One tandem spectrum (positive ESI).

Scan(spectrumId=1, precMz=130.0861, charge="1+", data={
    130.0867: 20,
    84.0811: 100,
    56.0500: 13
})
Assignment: Ion C6H12NO2+, likely [M+H]+ of C6H11NO2; structure open. Class: Carboxylic acids and derivatives. Estimated probability 0.92. Elutes at 17.0 min. Energy setting: 53.
Candidates for C6H11NO2 [M+H]+, with the chance of each: Pipecolic acid, O=C(O)C1CCCCN1 (0.27) | other (0.73)
Peaks: 130.0867: C6H12NO2+ precursor | 84.0811: C5H10N+ (CH2O2 lost) | 56.0500: C3H6N+ (C3H6O2 lost)

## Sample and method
Organism: Rattus norvegicus
Instrument: Thermo Q Exactive Orbitrap
Preparation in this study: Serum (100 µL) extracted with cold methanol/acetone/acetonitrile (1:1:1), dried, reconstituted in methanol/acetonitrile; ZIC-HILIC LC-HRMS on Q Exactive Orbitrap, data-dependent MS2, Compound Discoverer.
Treatment: vehicle (saline)
Health: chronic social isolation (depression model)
Time: 3 weeks treatment
Material: serum
Run details: group: Chronic social isolation
Data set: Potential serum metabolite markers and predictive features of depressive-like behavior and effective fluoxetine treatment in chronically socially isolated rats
